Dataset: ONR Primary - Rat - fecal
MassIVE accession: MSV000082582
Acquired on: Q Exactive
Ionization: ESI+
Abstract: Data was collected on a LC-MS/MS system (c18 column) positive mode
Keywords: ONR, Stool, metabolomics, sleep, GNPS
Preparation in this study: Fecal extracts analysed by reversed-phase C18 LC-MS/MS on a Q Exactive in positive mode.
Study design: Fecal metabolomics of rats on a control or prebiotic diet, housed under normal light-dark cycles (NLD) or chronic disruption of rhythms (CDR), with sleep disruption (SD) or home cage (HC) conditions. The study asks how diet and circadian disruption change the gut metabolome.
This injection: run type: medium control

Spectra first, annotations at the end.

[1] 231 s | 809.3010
strong (>30%): 167.070 [C9H11O3+] 181.050 [C9H9O4+] 173.060 [C11H9O2+]
medium (5-30%): 385.128 [C21H21O7+] 613.227 [C32H37O12+ loss of C10H12O4] 137.060 [C8H9O2+] 205.086 [C12H13O3+] 233.080 [C13H13O4+] 387.144 [C21H23O7+] 235.097 [C13H15O4+] 417.155 [C22H25O8+] 153.055 [C8H9O3+] 145.065 [C10H9O+]
weak (<5%): 147.044 [C9H7O2+] 357.133 [C20H21O6+] 117.070 168.074
[2] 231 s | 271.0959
strong (>30%): 271.096 [precursor] 165.070 [C13H9+ loss of C3H6O4] 211.075 [C14H11O2+ loss of C2H4O2] 183.081 [C13H11O+ loss of C3H4O3] 225.164
medium (5-30%): 133.101 243.102 [C15H15O3+ loss of CO] 155.085 [C12H11+ loss of C4H4O4] 91.054 [C7H7+ loss of C9H8O4] 109.101 193.064 [C14H9O+ loss of C2H6O3] 221.060 [C15H9O2+ loss of CH6O2] 153.070 [C12H9+ loss of C4H6O4] 169.101 [C13H13+ loss of C3H2O4] 119.049 [C8H7O+ loss of C8H8O3] 81.070 [C6H9+ loss of C10H6O4] 253.161 151.112 228.078 [C14H12O3+•] 212.082 [C14H12O2+•] 171.117 [C13H15+ loss of C3O4] 105.070 [C8H9+ loss of C8H6O4] 107.086 [C8H11+ loss of C8H4O4] 239.071 [C15H11O3+ loss of CH4O] 211.148 181.066 [C13H9O+ loss of C3H6O3] 67.055 [C5H7+] 131.086 [C10H11+ loss of C6H4O4]
[3] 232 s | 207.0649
strong (>30%): 207.065 [precursor] 179.070 [C10H11O3+ loss of CO] 164.047 [C9H8O3+•]
medium (5-30%): 147.117 119.049 [C8H7O+ loss of C3H4O3] 147.044 [C9H7O2+ loss of C2H4O2] 91.054 [C7H7+ loss of C4H4O4] 151.076 [C9H11O2+ loss of C2O2] 147.081 189.091 161.096 136.052 [C8H8O2+•] 192.042 [C10H8O4+•] 105.070 [C8H9+ loss of C3H2O4] 93.070 [C7H9+ loss of C4H2O4] 84.960 189.127 119.086 [C9H11+ loss of C2O4] 171.117 161.133 133.101 121.065 [C8H9O+ loss of C3H2O3] 149.060 [C9H9O2+ loss of C2H2O2] 123.044 [C7H7O2+ loss of C4H4O2] 79.054 [C6H7+ loss of C5H4O4] 161.060 [C10H9O2+ loss of CH2O2] 143.086 129.070 [C10H9+ loss of CH2O4]
[4] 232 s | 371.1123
strong (>30%): 339.086 [C19H15O6+ loss of CH4O] 311.091 [C18H15O5+ loss of C2H4O2] 261.075 [C14H13O5+ loss of C6H6O2] 371.111 [precursor] 283.096 [C17H15O4+ loss of C3H4O3]
medium (5-30%): 121.028 [C7H5O2+] 296.067 [C17H12O5+•] 265.085 [C17H13O3+ loss of C3H6O4] 137.060 [C8H9O2+] 293.081 [C18H13O4+ loss of C2H6O3] 250.062 [C16H10O3+•] 340.091 353.102 [C20H17O6+ loss of H2O] 325.107 [C19H17O5+ loss of CH2O2] 217.086 [C13H13O3+ loss of C7H6O4] 167.070 [C9H11O3+] 237.091 [C16H13O2+ loss of C4H6O5] 251.069 222.068 343.117 [C19H19O6+ loss of CO] 321.076 [C19H13O5+ loss of CH6O2] 234.067 278.059 153.055 [C8H9O3+] 107.049 [C7H7O+] 310.081 325.070 [C18H13O6+ loss of C2H6O]
weak (<5%): 309.075 [C18H13O5+ loss of C2H6O2]
[5] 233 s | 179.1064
strong (>30%): 161.096 [C11H13O+ loss of H2O] 179.107 [precursor] 133.101 [C10H13+ loss of CH2O2] 91.054 [C7H7+ loss of C4H8O2]
medium (5-30%): 143.085 [C11H11+ loss of 2 H2O] 119.085 [C9H11+ loss of C2H4O2] 105.070 [C8H9+ loss of C3H6O2] 147.044 95.049 [C6H7O+ loss of C5H8O] 117.070 [C9H9+ loss of C2H6O2] 67.055 [C5H7+ loss of C6H8O2] 151.112 [C10H15O+ loss of CO] 119.049 [C8H7O+ loss of C3H8O] 113.060 [C6H9O2+ loss of C5H6] 135.080 [C9H11O+ loss of C2H4O] 162.099 79.054 [C6H7+ loss of C5H8O2] 161.060 55.018 [C3H3O+ loss of C8H12O] 93.070 [C7H9+ loss of C4H6O2]
weak (<5%): 83.049 [C5H7O+ loss of C6H8O] 131.086 [C10H11+ loss of CH4O2] 105.033 [C7H5O+ loss of C4H10O] 134.104 81.070 [C6H9+ loss of C5H6O2] 128.062 133.065 107.086
[6] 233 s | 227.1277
strong (>30%): 163.112 [C11H15O+ loss of CH2O2 + H2O] 227.127 [precursor] 135.117 [C10H15+ loss of C2H4O4] 145.101 [C11H13+ loss of CH6O4] 95.086 [C7H11+ loss of C5H8O4]
medium (5-30%): 107.085 [C8H11+ loss of C4H8O4] 93.070 [C7H9+ loss of C5H10O4] 121.101 [C9H13+ loss of C3H6O4] 181.122 [C11H17O2+ loss of CH2O2] 81.070 [C6H9+ loss of C6H10O4] 79.054 [C6H7+ loss of C6H12O4] 83.086 [C6H11+ loss of C6H8O4] 119.086 [C9H11+ loss of C3H8O4] 67.054 [C5H7+ loss of C7H12O4] 107.049 [C7H7O+ loss of C5H12O3] 164.115 117.070 [C9H9+ loss of C3H10O4] 55.055 [C4H7+ loss of C8H12O4] 121.065 [C8H9O+ loss of C4H10O3] 69.070 [C5H9+ loss of C7H10O4]
weak (<5%): 99.044 209.116 105.070 [C8H9+ loss of C4H10O4] 125.060 [C7H9O2+ loss of C5H10O2] 95.049 [C6H7O+ loss of C6H12O3] 97.029 [C5H5O2+ loss of C7H14O2] 125.096 [C8H13O+ loss of C4H6O3] 109.101 [C8H13+ loss of C4H6O4]
[7] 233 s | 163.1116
strong (>30%): 163.111 [precursor] 145.101 [C11H13+ loss of H2O] 93.070 [C7H9+ loss of C4H6O] 107.085 [C8H11+ loss of C3H4O] 135.117 [C10H15+ loss of CO] 79.054 [C6H7+ loss of C5H8O]
medium (5-30%): 117.070 [C9H9+ loss of C2H6O] 105.070 [C8H9+ loss of C3H6O] 119.085 [C9H11+ loss of C2H4O] 107.049 [C7H7O+ loss of C4H8] 95.085 [C7H11+ loss of C4H4O] 81.070 [C6H9+ loss of C5H6O] 121.065 [C8H9O+ loss of C3H6] 91.054 [C7H7+ loss of C4H8O] 67.054 [C5H7+ loss of C6H8O] 55.018 [C3H3O+ loss of C8H12] 121.101 [C9H13+ loss of C2H2O] 95.049 [C6H7O+ loss of C5H8] 135.080 [C9H11O+ loss of C2H4] 69.070 [C5H9+ loss of C6H6O] 130.078 [C10H10+•] 133.101 [C10H13+ loss of CH2O] 57.034 [C3H5O+ loss of C8H10]
weak (<5%): 83.049 [C5H7O+ loss of C6H8] 69.034 [C4H5O+ loss of C7H10] 146.104 81.034 [C5H5O+ loss of C6H10] 103.054 [C8H7+ loss of C3H8O]
[8] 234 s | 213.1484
strong (>30%): 99.080 [C6H11O+ loss of C6H10O2] 71.086 [C5H11+ loss of C7H10O3] 195.138 [C12H19O2+ loss of H2O] 149.133 [C11H17+ loss of CH2O2 + H2O] 79.054 [C6H7+ loss of C6H14O3] 167.143 [C11H19O+ loss of CH2O2] 93.070 [C7H9+ loss of C5H12O3]
medium (5-30%): 135.117 [C10H15+ loss of C2H6O3] 107.086 [C8H11+ loss of C4H10O3] 81.070 [C6H9+ loss of C6H12O3] 177.127 [C12H17O+ loss of 2 H2O] 97.065 [C6H9O+ loss of C6H12O2] 69.070 [C5H9+ loss of C7H12O3] 97.101 [C7H13+ loss of C5H8O3] 145.101 [C11H13+ loss of CH8O3] 171.117 55.055 [C4H7+ loss of C8H14O3] 157.101 111.044 95.086 [C7H11+ loss of C5H10O3] 121.101 [C9H13+ loss of C3H8O3] 131.085 [C10H11+ loss of C2H10O3] 67.055 [C5H7+ loss of C7H14O3] 121.065 135.081 88.076 117.070 133.101 [C10H13+ loss of C2H8O3]
[9] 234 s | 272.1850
strong (>30%): 135.117 [C10H15+ loss of C4H11NO4] 227.143 217.143 [C11H21O4+ loss of C3H5N] 153.127 [C10H17O+ loss of C4H9NO3] 131.086 [C10H11+ loss of C4H15NO4] 145.101 [C11H13+ loss of C3H13NO4] 69.070 [C5H9+] 95.086 [C7H11+ loss of C7H15NO4] 93.070 [C7H9+ loss of C7H17NO4] 119.085 [C9H11+ loss of C5H15NO4] 161.096 [C11H13O+ loss of C3H13NO3] 97.065 [C6H9O+ loss of C8H17NO3] 81.070 [C6H9+ loss of C8H17NO4] 107.085 [C8H11+ loss of C6H15NO4]
medium (5-30%): 157.102 [C12H13+ loss of C2H13NO4] 67.055 [C5H7+] 159.117 [C12H15+ loss of C2H11NO4] 159.080 [C11H11O+ loss of C3H15NO3] 105.070 [C8H9+ loss of C6H17NO4] 171.117 [C13H15+ loss of CH11NO4] 143.085 [C11H11+ loss of C3H15NO4] 255.176 109.101 [C8H13+ loss of C6H13NO4] 171.080 227.178 121.101 [C9H13+ loss of C5H13NO4] 79.054 [C6H7+ loss of C8H19NO4] 151.075
[10] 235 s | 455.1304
strong (>30%): 230.055 [C11H11NaO4+•] 455.131 [precursor]
medium (5-30%): 231.062 [C11H12NaO4+] 217.048 [C10H10NaO4+] 151.076 [C9H11O2+] 247.058 [C11H12NaO5+] 287.056 [C15H11O6+ loss of C7H13NaO3]
weak (<5%): 192.040 309.822 119.086 [C9H11+] 411.901 79.055 125.851 111.888
[11] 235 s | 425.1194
strong (>30%): 230.055 [C11H11NaO4+•] 425.123 [precursor]
medium (5-30%): 201.052 [C10H10NaO3+] 96.044 187.037 [C9H8NaO3+] 218.055 231.060 250.044
[12] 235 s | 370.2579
strong (>30%): 151.039 [C8H7O3+] 167.071 [C9H11O3+] 352.249 [C20H34NO4+ loss of H2O] 84.044 [C4H6NO+] 137.059 [C8H9O2+] 184.133 [C10H18NO2+ loss of C10H18O3] 271.205 [C19H27O+ loss of CH9NO4] 339.085 352.126 256.153 338.109 306.081 217.086 308.098 187.075 [C12H11O2+ loss of C8H25NO3] 317.212 339.121
medium (5-30%): 320.099 99.080 [C6H11O+] 337.104 107.049 [C7H7O+] 265.084 105.070 [C8H9+] 191.070 [C11H11O3+ loss of C9H25NO2] 293.080 353.172 175.075 [C11H11O2+ loss of C9H25NO3] 277.085
[13] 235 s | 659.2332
strong (>30%): 181.049 [C9H9O4+] 235.096 [C13H15O4+] 167.070 [C9H11O3+]
medium (5-30%): 175.075 [C11H11O2+] 195.065 [C10H11O4+] 403.139 [C21H23O8+] 203.069 [C12H11O3+] 221.081 [C12H13O4+] 233.081 [C13H13O4+] 147.080 [C10H11O+] 415.139 [C22H23O8+]
weak (<5%): 107.049 [C7H7O+] 137.059 [C8H9O2+] 182.053
[14] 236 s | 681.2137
strong (>30%): 456.139 [C22H25NaO9+•] 230.055 [C11H11NaO4+•] 231.062 [C11H12NaO4+]
medium (5-30%): 457.144 681.214 [precursor] 203.030 205.047 [C9H10NaO4+] 256.071 [C13H13NaO4+•] 248.065 217.048 [C10H10NaO4+] 204.039 303.082 137.060 [C8H9O2+] 401.123 [C21H21O8+] 619.734 325.177 [C19H26NaO3+] 219.064 [C12H11O4+] 177.054 [C10H9O3+] 230.797 71.908
weak (<5%): 73.098
[15] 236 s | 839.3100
strong (>30%): 167.070 [C9H11O3+] 181.049 [C9H9O4+]
medium (5-30%): 234.087 173.060 [C11H9O2+] 233.081 [C13H13O4+] 219.065 [C12H11O4+] 203.070 [C12H11O3+] 145.065 [C10H9O+] 137.060 [C8H9O2+] 183.065 [C9H11O4+] 417.156 191.070 [C11H11O3+] 163.075 [C10H11O2+] 205.086 [C12H13O3+] 235.095 [C13H15O4+] 131.049 [C9H7O+] 123.044 [C7H7O2+] 151.075 [C9H11O2+] 155.071 [C8H11O3+] 147.044 [C9H7O2+] 195.065 [C10H11O4+] 387.143 [C21H23O7+] 179.070 [C10H11O3+]
weak (<5%): 263.091 [C14H15O5+] 95.049 [C6H7O+] 325.110 217.086 [C13H13O3+] 385.130
[16] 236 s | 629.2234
strong (>30%): 181.049 [C9H9O4+] 265.108 [C14H17O5+]
medium (5-30%): 137.059 [C8H9O2+] 235.097 [C13H15O4+] 167.070 [C9H11O3+] 151.039 [C8H7O3+] 233.081 [C13H13O4+] 221.081 [C12H13O4+] 175.075 [C11H11O2+] 107.049 [C7H7O+] 153.054 [C8H9O3+] 203.070 [C12H11O3+] 191.070 [C11H11O3+] 371.108 131.049 [C9H7O+] 266.111
weak (<5%): 385.128 [C21H21O7+] 205.086 [C12H13O3+] 195.065 [C10H11O4+] 241.085 249.155 177.054 [C10H9O3+] 218.169 155.102 161.061 209.080 81.972 58.037
[17] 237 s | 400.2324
strong (>30%): 167.107 [C10H15O2+] 107.085 [C8H11+] 319.190 [C19H27O4+ loss of CH7NO3]
medium (5-30%): 273.184 [C18H25O2+ loss of C2H9NO5] 301.179 [C19H25O3+ loss of CH9NO4] 291.195 [C18H27O3+ loss of C2H7NO4] 167.070 [C9H11O3+] 149.096 [C10H13O+] 229.195 [C17H25+ loss of C3H9NO7] 125.096 [C8H13O+] 283.168 275.200 [C18H27O2+ loss of C2H7NO5] 347.186 [C20H27O5+ loss of 2 H2O + NH3] 151.075 [C9H11O2+] 121.101 [C9H13+] 255.174 [C18H23O+ loss of C2H11NO6] 109.065 [C7H9O+] 81.070 [C6H9+]
weak (<5%): 107.049 [C7H7O+] 181.049 [C9H9O4+] 93.070 [C7H9+] 95.086 [C7H11+] 145.100 359.182 259.169 168.110 153.090 329.175
[18] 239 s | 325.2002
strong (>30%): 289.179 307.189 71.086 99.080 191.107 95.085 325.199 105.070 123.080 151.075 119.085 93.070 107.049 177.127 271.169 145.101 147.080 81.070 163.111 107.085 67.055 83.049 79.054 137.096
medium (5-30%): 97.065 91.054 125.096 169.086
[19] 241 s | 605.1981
strong (>30%): 410.133 [C21H23NaO7+•] 605.198 [precursor]
medium (5-30%): 411.139 392.123 [C21H21NaO6+•] 395.110 [C20H20NaO7+] 371.110 [C18H20NaO7+] 377.100 [C20H18NaO6+] 380.123 361.103 [C20H18NaO5+] 381.132 [C20H22NaO6+] 201.052 [C10H10NaO3+] 177.051 [C8H10NaO3+] 363.121 [C20H20NaO5+]
weak (<5%): 379.116
[20] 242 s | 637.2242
strong (>30%): 637.224 [precursor] 440.143 [C22H25NaO8+•]
medium (5-30%): 410.134 [C21H23NaO7+•] 425.119 189.053 [C9H10NaO3+] 441.148
weak (<5%): 175.036 [C8H8NaO3+] 219.063 [C10H12NaO4+] 395.108 136.834 177.053 190.225
[21] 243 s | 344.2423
strong (>30%): 291.195 [C18H27O3+ loss of 2 H2O + NH3] 137.060 [C8H9O2+] 139.075 [C8H11O2+]
medium (5-30%): 105.070 [C8H9+] 151.075 [C9H11O2+ loss of C9H23NO3] 153.091 [C9H13O2+ loss of C9H21NO3] 313.106 135.080 [C9H11O+] 273.185 [C18H25O2+ loss of H9NO3] 109.101 [C8H13+] 95.085 [C7H11+] 169.086 [C9H13O3+ loss of C9H21NO2] 93.070 [C7H9+] 81.070 [C6H9+] 87.044 [C4H7O2+] 299.164 67.054 [C5H7+] 181.087 [C10H13O3+ loss of C8H21NO2] 191.070 115.039 [C5H7O3+] 137.096 [C9H13O+] 119.085 [C9H11+] 121.028 [C7H5O2+] 79.054 [C6H7+] 123.080 [C8H11O+] 111.044 [C6H7O2+] 121.101 [C9H13+] 107.085 [C8H11+]
[22] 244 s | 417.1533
strong (>30%): 167.070 [C9H11O3+] 191.070 [C11H11O3+] 181.049 [C9H9O4+]
medium (5-30%): 417.151 [precursor] 173.060 [C11H9O2+] 107.049 [C7H7O+] 131.049 [C9H7O+] 163.075 [C10H11O2+] 233.080 [C13H13O4+ loss of C9H12O4] 235.096 [C13H15O4+ loss of C9H10O4]
weak (<5%): 387.144 [C21H23O7+ loss of CH2O] 263.091 [C14H15O5+ loss of C8H10O3] 103.054 [C8H7+] 168.074 192.074 145.065 195.065

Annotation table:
1 (809.3010): Likely formula C42H48O16 ([M+H]+, ion C42H49O16+). Estimated probability 0.94.
2 (271.0959): Ion formula C16H15O4+; adduct and structure open. Estimated probability 1.00.
3 (207.0649): Likely formula C11H10O4 ([M+H]+, ion C11H11O4+). Estimated probability 0.91.
4 (371.1123): Ion formula C20H19O7+; adduct and structure open.
5 (179.1064): Ion formula C11H15O2+; adduct and structure open.
6 (227.1277): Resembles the [M+H]+ spectrum of Dodecanedioic acid (O=C(O)CCCCCCCCCCC(=O)O, m/z 231.1591); the precursor differs by -H4. 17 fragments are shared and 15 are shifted. Formula C12H18O4, [M+H]+. The formula is firmer than the structure.
7 (163.1116): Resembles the [M+H-2H2O]+ spectrum of Dihydrojasmonic Acid (CCCCCC1C(=O)CCC1CC(=O)O, m/z 177.1274); the precursor differs by -CH2. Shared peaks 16, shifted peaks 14. That gives C11H15O+. The scaffold is a hypothesis. Co-elutes with 6, which gives this ion as a fragment: possibly formed in the source.
8 (213.1484): Level 3: related to FA 18:2;O, with -C6H12 (-84.0939 Da). (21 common, 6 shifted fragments) Ion C12H21O3+, neutral C12H20O3. The link is tentative.
9 (272.1850): Ion formula C14H26NO4+; adduct and structure open. Estimated probability 0.99.
10 (455.1304): Likely formula C22H24O9 ([M+Na]+, ion C22H24NaO9+). Estimated probability 0.95.
Chance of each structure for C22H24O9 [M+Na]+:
COc1cc(C(=O)C(CO)Oc2c(OC)cc(C=CC=O)cc2OC)cc(OC)c1O (in silico), p=0.15
COC(=O)C=Cc1ccc(OC(CO)C(=O)c2cc(OC)c(O)c(OC)c2)c(OC)c1 (in silico), p=0.07
not listed, p=0.78
11 (425.1194): Likely formula C21H22O8 ([M+Na]+, ion C21H22NaO8+). Estimated probability 0.96.
Chance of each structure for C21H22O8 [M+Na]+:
COc1cc(C(=O)C(CO)Oc2c(OC)cc(C=CC=O)cc2OC)ccc1O (in silico), p=0.20
not listed, p=0.80
12 (370.2579): Ion formula C20H36NO5+; adduct and structure open. Estimated probability 0.98.
13 (659.2332): Likely formula C33H38O14 ([M+H]+, ion C33H39O14+). Estimated probability 0.94.
14 (681.2137): Likely formula C33H38O14 ([M+Na]+, ion C33H38NaO14+). Estimated probability 0.96.
15 (839.3100): Likely formula C43H50O17 ([M+H]+, ion C43H51O17+). Estimated probability 0.92.
Chance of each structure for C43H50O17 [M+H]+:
COc1cc(C(O)C(CO)Oc2c(OC)cc(C3OCC4C(c5cc(OC)c(OC(CO)C(=O)c6cc(OC)c(O)c(OC)c6)c(OC)c5)OCC34)cc2OC)ccc1O (in silico), p=0.07
COc1cc(C(=O)C(CO)Oc2c(OC)cc(C(O)C(CO)Oc3c(OC)cc(C4OCC5C(c6cc(OC)c(O)c(OC)c6)OCC45)cc3OC)cc2OC)ccc1O (in silico), p=0.03
not listed, p=0.90
16 (629.2234): Likely formula C32H36O13 ([M+H]+, ion C32H37O13+). Likely class: Furanoid lignans.
17 (400.2324): Likely formula C20H30O7 ([M+NH4]+, ion C20H34NO7+).
18 (325.2002): No confident match or formula.
19 (605.1981): Likely formula C31H34O11 ([M+Na]+, ion C31H34NaO11+). Likely class: 2-arylbenzofuran flavonoids.
Chance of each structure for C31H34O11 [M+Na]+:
COc1cc(C(=O)C(CO)Oc2c(OC)cc(C3Oc4c(OC)cc(C=CCO)cc4C3CO)cc2OC)ccc1O (in silico), p=0.18
not listed, p=0.82
20 (637.2242): Likely formula C32H38O12 ([M+Na]+, ion C32H38NaO12+). Likely class: Furanoid lignans.
Chance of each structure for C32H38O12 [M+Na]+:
buddlenol C, COc1cc(C(O)C(CO)Oc2c(OC)cc(C3OCC4C(c5cc(OC)c(O)c(OC)c5)OCC34)cc2OC)ccc1O, p=0.43
COc1cc(C(O)C(OC)Oc2c(OC)cc(C3OCC4C(c5cc(OC)c(O)c(OC)c5)OCC34)cc2OC)ccc1O, p=0.11
COc1cc(C2OCC3C(c4cc(OC)c(OC(CO)C(O)c5cccc(O)c5OC)c(OC)c4)OCC23)cc(OC)c1O, p=0.07
COc1ccc(C(O)C(CO)Oc2c(OC)cc(C3OCC4C(c5cc(OC)c(O)c(OC)c5)OCC34)cc2OC)cc1O, p=0.07
COc1cc(C(O)C(CO)Oc2c(OC)cc(C3OC(c4cc(OC)c(O)c(OC)c4)C4COCC34)cc2OC)ccc1O, p=0.03
not listed, p=0.29
21 (344.2423): Likely formula C18H30O5 ([M+NH4]+, ion C18H34NO5+).
22 (417.1533): Ion formula C22H25O8+; adduct and structure open.
